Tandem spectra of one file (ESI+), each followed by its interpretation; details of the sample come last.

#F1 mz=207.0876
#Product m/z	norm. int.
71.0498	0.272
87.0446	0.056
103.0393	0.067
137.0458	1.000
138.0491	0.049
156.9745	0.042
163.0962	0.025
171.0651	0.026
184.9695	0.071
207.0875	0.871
C9H11N4O2+; most likely C9H10N4O2 as [M+H]+. No structure assigned. Class: Imidazopyrimidines. Observed at 0.6 min.
Peaks: 71.0498 = C4H7O+; 87.0446 = C4H7O2+; 137.0458 = C5H5N4O+ loss of C4H6O; 207.0875 = precursor
Chance of each structure for C9H10N4O2 [M+H]+: CC(=O)CCn1cnc2c(=O)[nH]cnc21 (in silico) 0.13; CC(=O)CCn1cnc2nc[nH]c(=O)c21 (in silico) 0.07; 9-(oxolan-2-yl)-1H-purin-6-one, O=c1[nH]cnc2c1ncn2C1CCCO1 0.04; something else 0.76

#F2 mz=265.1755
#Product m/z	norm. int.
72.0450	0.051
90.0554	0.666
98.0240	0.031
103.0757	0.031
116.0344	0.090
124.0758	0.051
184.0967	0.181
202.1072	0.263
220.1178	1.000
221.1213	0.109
Ion formula C11H25N2O5+; adduct and structure open. Observed at 0.6 min.
Peaks: 72.0450 = C3H6NO+; 90.0554 = C3H8NO2+; 116.0344 = C4H6NO3+; 124.0758 = C7H10NO+; 184.0967 = C9H14NO3+ loss of C2H11NO2; 202.1072 = C9H16NO4+ loss of C2H9NO; 220.1178 = C9H18NO5+ loss of C2H7N

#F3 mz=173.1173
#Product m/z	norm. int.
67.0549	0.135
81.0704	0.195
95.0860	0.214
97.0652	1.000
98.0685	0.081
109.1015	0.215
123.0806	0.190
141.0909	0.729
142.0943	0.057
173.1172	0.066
Ion formula C9H17O3+; adduct and structure open. Observed at 2.2 min.
Peaks: 67.0549 = C5H7+; 81.0704 = C6H9+ loss of C3H8O3; 95.0860 = C7H11+ loss of C2H6O3; 97.0652 = C6H9O+ loss of C3H8O2; 109.1015 = C8H13+ loss of CH2O2 + H2O; 123.0806 = C8H11O+ loss of CH6O2; 141.0909 = C8H13O2+ loss of CH4O; 173.1172 = precursor

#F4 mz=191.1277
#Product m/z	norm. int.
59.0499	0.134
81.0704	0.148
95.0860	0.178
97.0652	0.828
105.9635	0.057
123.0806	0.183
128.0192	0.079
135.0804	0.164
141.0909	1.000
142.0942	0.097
C9H19O4+; most likely C9H18O4 as [M+H]+. No structure assigned. Observed at 2.2 min.
Peaks: 59.0499 = C3H7O+; 81.0704 = C6H9+; 95.0860 = C7H11+ loss of C2H8O4; 97.0652 = C6H9O+ loss of C3H10O3; 123.0806 = C8H11O+ loss of CH8O3; 141.0909 = C8H13O2+ loss of CH6O2
Chance of each structure for C9H18O4 [M+H]+: 2-(methoxymethyl)-4,6-dimethyloxane-3,5-diol, COCC1OC(C)C(O)C(C)C1O 0.04; methyl (6S)-6,8-dihydroxyoctanoate, COC(=O)CCCCC(O)CCO 0.04; 2-(methoxymethyl)-5,6-dimethyloxane-3,4-diol, COCC1OC(C)C(C)C(O)C1O 0.04; something else 0.88

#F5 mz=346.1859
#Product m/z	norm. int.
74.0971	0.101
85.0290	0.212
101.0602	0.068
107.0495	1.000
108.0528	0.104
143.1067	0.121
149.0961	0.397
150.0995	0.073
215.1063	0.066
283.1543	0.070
Ion formula C16H28NO7+; adduct and structure open. Class: Fatty Acyls. Observed at 2.5 min.
Peaks: 85.0290 = C4H5O2+; 101.0602 = C5H9O2+; 107.0495 = C7H7O+; 143.1067 = C8H15O2+; 149.0961 = C10H13O+; 215.1063 = C14H15O2+; 283.1543 = C15H23O5+ loss of CH5NO2

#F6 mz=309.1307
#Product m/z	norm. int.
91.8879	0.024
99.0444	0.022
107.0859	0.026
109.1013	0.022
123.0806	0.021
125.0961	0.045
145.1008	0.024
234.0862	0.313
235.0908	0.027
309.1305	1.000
C14H22NaO6+; most likely C14H22O6 as [M+Na]+. No structure assigned. Observed at 2.6 min.
Peaks: 99.0444 = C5H7O2+; 107.0859 = C8H11+; 109.1013 = C8H13+; 123.0806 = C8H11O+; 125.0961 = C8H13O+; 145.1008 = C11H13+; 234.0862 = C11H15NaO4+•; 309.1305 = precursor
Chance of each structure for C14H22O6 [M+Na]+: COc1cc(CCCO)cc(OC)c1OC(CO)CO 0.50; something else 0.50

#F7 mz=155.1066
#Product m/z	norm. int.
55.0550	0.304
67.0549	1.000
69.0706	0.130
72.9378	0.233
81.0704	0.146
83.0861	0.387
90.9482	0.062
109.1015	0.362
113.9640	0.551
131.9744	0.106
C9H15O2+; most likely C9H14O2 as [M+H]+. No structure assigned. Observed at 2.7 min.
Peaks: 55.0550 = C4H7+; 67.0549 = C5H7+ loss of C4H8O2; 69.0706 = C5H9+ loss of C4H6O2; 81.0704 = C6H9+ loss of C3H6O2; 83.0861 = C6H11+ loss of C3H4O2; 109.1015 = C8H13+ loss of CH2O2

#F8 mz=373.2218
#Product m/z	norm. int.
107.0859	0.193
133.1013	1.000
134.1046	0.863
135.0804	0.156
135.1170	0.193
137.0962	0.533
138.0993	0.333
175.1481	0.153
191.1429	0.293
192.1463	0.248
C19H33O7+; most likely C19H32O7 as [M+H]+. No structure assigned. Observed at 2.9 min.
Peaks: 107.0859 = C8H11+; 133.1013 = C10H13+; 135.0804 = C9H11O+; 135.1170 = C10H15+; 137.0962 = C9H13O+; 175.1481 = C13H19+; 191.1429 = C13H19O+

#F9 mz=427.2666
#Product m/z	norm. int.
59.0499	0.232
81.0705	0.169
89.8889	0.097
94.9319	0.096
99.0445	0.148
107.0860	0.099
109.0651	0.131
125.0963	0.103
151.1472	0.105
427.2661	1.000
C21H40NaO7+; most likely C21H40O7 as [M+Na]+. No structure assigned. This ion alone may not settle the call. Observed at 3.9 min.
Peaks: 59.0499 = C3H7O+; 81.0705 = C6H9+; 99.0445 = C5H7O2+; 107.0860 = C8H11+; 109.0651 = C7H9O+; 125.0963 = C8H13O+; 427.2661 = precursor

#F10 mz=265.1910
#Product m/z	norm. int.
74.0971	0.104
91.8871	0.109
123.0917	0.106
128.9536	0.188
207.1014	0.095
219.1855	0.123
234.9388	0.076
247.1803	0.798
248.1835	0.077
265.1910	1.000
Ion formula C15H25N2O2+; adduct and structure open. Observed at 4.0 min.
Peaks: 74.0971 = C4H12N+; 123.0917 = C7H11N2+; 219.1855 = C14H23N2+ loss of CH2O2; 247.1803 = C15H23N2O+ loss of H2O; 265.1910 = precursor

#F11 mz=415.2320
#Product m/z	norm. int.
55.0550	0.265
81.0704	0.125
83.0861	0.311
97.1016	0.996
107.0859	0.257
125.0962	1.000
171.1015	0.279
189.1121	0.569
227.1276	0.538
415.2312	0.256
Ion formula C21H35O8+; adduct and structure open. Observed at 4.0 min.
Peaks: 55.0550 = C4H7+; 81.0704 = C6H9+; 83.0861 = C6H11+; 97.1016 = C7H13+; 107.0859 = C8H11+; 125.0962 = C8H13O+; 171.1015 = C9H15O3+; 189.1121 = C9H17O4+; 227.1276 = C12H19O4+; 415.2312 = precursor

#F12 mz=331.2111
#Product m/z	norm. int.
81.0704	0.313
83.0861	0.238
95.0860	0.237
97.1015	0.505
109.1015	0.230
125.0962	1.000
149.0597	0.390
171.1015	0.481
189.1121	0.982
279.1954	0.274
C17H31O6+; most likely C17H30O6 as [M+H]+. No structure assigned. Observed at 4.4 min.
Peaks: 81.0704 = C6H9+; 83.0861 = C6H11+; 95.0860 = C7H11+; 97.1015 = C7H13+; 109.1015 = C8H13+; 125.0962 = C8H13O+; 149.0597 = C9H9O2+; 171.1015 = C9H15O3+; 189.1121 = C9H17O4+
Chance of each structure for C17H30O6 [M+H]+: O=C(O)CCCCCCCOC(=O)CCCCCCCC(=O)O (in silico) 0.10; something else 0.90

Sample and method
Source: Homo sapiens
MS platform: Q Exactive
Study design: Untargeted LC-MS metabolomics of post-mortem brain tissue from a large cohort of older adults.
This injection: material: brain tissue
Dataset: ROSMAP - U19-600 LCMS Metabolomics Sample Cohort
